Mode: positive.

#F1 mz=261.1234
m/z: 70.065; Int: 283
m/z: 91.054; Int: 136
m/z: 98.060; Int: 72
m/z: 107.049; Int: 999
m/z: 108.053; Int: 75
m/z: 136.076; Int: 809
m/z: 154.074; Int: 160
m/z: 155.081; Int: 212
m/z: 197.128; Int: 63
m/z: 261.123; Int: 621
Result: Diagnostic: 136.076 tyrosine immonium, 107.049 hydroxybenzyl, 91.054 benzyl/tropylium. [M+H]+ of cyclo(tyrosyl-prolyl) (C14H16N2O3); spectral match. O=C1C(Cc2ccc(O)cc2)N=C(O)C2CCCN12. RT 167 s.

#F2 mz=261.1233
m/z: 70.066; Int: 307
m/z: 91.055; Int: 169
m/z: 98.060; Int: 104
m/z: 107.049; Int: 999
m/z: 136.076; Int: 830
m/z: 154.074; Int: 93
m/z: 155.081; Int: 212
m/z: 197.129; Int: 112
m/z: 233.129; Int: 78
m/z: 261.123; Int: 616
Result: cyclo(tyrosyl-prolyl), C14H16N2O3, [M+H]+, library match (level 2). SMILES O=C1C(Cc2ccc(O)cc2)N=C(O)C2CCCN12. RT 167 s.

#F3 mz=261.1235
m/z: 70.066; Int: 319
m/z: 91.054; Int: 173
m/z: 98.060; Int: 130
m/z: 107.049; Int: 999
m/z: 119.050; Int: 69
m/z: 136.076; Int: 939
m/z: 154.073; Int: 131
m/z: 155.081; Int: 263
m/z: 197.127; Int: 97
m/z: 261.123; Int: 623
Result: Neutral formula C14H16N2O3 ([M+H]+); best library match cyclo(tyrosyl-prolyl), SMILES O=C1C(Cc2ccc(O)cc2)N=C(O)C2CCCN12. RT 167 s.

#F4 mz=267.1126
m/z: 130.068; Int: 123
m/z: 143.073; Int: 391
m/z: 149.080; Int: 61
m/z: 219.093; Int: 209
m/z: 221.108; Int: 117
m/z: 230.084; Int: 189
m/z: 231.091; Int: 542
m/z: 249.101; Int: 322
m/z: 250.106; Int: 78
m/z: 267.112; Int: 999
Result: Fragment formulas: 231.091 C16H11N2+, 221.108 C15H13N2+, 219.093 C15H11N2+. Ion C16H15N2O2+, likely [M+H]+ of C16H14N2O2; structure open. RT 198 s.

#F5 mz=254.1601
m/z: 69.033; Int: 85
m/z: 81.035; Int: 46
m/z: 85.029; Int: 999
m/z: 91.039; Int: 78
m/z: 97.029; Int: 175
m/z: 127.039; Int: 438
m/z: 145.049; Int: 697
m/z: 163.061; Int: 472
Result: Ion C10H24NO6+, likely [M+NH4]+ of C10H20O6; structure open. RT 212 s.
Possible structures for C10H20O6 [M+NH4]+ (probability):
  Butyl-a-glucopyranoside, CCCCOC1OC(CO)C(O)C(O)C1O (0.29)
  2-butan-2-yloxy-6-(hydroxymethyl)oxane-3,4,5-triol, CCC(C)OC1OC(CO)C(O)C(O)C1O (0.09)
  2-(hydroxymethyl)-6-(2-methylpropoxy)oxane-3,4,5-triol, CC(C)COC1OC(CO)C(O)C(O)C1O (0.07)
  n-butyl-beta-d-fructopyranoside, CCCCOC1(CO)OCC(O)C(O)C1O (0.03)
  none of these (0.52)

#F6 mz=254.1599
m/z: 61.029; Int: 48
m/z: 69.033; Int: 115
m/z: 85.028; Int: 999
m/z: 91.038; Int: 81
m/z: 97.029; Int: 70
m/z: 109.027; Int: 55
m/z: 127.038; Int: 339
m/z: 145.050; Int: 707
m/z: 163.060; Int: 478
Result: Ion C10H24NO6+, likely [M+NH4]+ of C10H20O6; structure open. RT 213 s.
Possible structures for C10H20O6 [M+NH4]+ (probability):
  Butyl-a-glucopyranoside, CCCCOC1OC(CO)C(O)C(O)C1O (0.29)
  2-butan-2-yloxy-6-(hydroxymethyl)oxane-3,4,5-triol, CCC(C)OC1OC(CO)C(O)C(O)C1O (0.09)
  2-(hydroxymethyl)-6-(2-methylpropoxy)oxane-3,4,5-triol, CC(C)COC1OC(CO)C(O)C(O)C1O (0.07)
  n-butyl-beta-d-fructopyranoside, CCCCOC1(CO)OCC(O)C(O)C1O (0.03)
  none of these (0.52)

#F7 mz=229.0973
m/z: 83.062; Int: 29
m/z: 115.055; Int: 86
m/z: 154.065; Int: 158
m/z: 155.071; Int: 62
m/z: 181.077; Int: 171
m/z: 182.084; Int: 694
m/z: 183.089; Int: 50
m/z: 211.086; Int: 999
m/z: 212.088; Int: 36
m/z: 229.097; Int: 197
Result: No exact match. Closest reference: Velnacrine, Nc1c2c(nc3ccccc13)CCCC2O ([M+H]+ 215.1179), shifted by +13.9793 (+O -H2). So [M+H]+ of C13H12N2O2. Treat the relationship as a lead only. RT 218 s.

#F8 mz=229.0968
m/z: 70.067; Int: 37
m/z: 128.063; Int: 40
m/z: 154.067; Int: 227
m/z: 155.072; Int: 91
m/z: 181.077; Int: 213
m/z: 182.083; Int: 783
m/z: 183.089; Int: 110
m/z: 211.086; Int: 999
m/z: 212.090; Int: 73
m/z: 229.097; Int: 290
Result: Assigned ions: 211.086 C13H11N2O+, 181.077 C12H9N2+. Ion C13H13N2O2+, likely [M+H]+ of C13H12N2O2; structure open. RT 219 s.
Possible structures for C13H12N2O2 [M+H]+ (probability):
  1-(9H-pyrido[3,4-b]indol-1-yl)ethane-1,2-diol, OCC(O)c1nccc2c1[nH]c1ccccc12 (0.48)
  [1-(hydroxymethyl)-9H-pyrido[3,4-b]indol-3-yl]methanol, OCc1cc2c([nH]c3ccccc32)c(CO)n1 (0.06)
  [6-(hydroxymethyl)-1H-benzo[f]benzimidazol-7-yl]methanol, OCc1cc2cc3nc[nH]c3cc2cc1CO (0.05)
  none of these (0.41)

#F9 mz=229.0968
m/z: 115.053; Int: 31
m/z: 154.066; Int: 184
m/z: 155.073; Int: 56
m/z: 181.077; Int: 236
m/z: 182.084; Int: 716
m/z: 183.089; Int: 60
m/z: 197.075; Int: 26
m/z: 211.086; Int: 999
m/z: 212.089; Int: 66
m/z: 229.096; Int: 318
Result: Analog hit: Velnacrine | Nc1c2c(nc3ccccc13)CCCC2O | [M+H]+ | delta +13.9793 | +O -H2. That gives C13H12N2O2 ([M+H]+). Probably CH2 oxidized to a carbonyl; the site is not known. The formula is firmer than the structure. RT 219 s.

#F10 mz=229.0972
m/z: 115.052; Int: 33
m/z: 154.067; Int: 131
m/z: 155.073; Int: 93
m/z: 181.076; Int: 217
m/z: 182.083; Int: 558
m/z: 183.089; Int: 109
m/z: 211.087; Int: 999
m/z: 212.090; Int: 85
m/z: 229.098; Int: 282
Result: Level 3: related to the [M+H]+ ion of Velnacrine, Nc1c2c(nc3ccccc13)CCCC2O, with +O -H2 (+13.9793 Da). Likely C13H12N2O2, observed as [M+H]+. Reads as CH2 oxidized to a carbonyl. The link is tentative. RT 220 s.

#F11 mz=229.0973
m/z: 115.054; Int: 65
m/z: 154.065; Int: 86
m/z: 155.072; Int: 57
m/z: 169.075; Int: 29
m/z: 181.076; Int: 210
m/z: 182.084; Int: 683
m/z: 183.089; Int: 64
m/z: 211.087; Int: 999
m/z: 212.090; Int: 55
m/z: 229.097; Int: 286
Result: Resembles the [M+H]+ spectrum of Velnacrine (Nc1c2c(nc3ccccc13)CCCC2O, m/z 215.1179); the precursor differs by +O -H2. Ion C13H13N2O2+, neutral C13H12N2O2. Likely change: CH2 oxidized to a carbonyl. Treat the relationship as a lead only. RT 220 s.

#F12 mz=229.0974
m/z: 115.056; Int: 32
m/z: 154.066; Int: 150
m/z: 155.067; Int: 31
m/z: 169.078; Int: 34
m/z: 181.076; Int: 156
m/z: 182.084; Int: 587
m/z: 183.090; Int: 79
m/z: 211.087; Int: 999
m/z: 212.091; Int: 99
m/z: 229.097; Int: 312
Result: Ion C13H13N2O2+, likely [M+H]+ of C13H12N2O2; structure open. RT 220 s.
Possible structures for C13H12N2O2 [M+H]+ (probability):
  1-(9H-pyrido[3,4-b]indol-1-yl)ethane-1,2-diol, OCC(O)c1nccc2c1[nH]c1ccccc12 (0.48)
  [1-(hydroxymethyl)-9H-pyrido[3,4-b]indol-3-yl]methanol, OCc1cc2c([nH]c3ccccc32)c(CO)n1 (0.06)
  [6-(hydroxymethyl)-1H-benzo[f]benzimidazol-7-yl]methanol, OCc1cc2cc3nc[nH]c3cc2cc1CO (0.05)
  none of these (0.41)

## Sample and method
MS platform: ESI-qQTOF Impact II
Preparation in this study: Cultures 7 days at 28 C, ethyl acetate extraction; 2 ul injected on BEH C18 column, water/acetonitrile gradient with formic acid; Bruker Impact II QqTOF, positive mode, data-dependent MS/MS.
Medium: ISP2
Extract: ethyl acetate crude extract
Method: positive mode UPLC-MS/MS
Run type: medium control
Study: Streptomyces sp. BRA-346 CultureMediaVariation
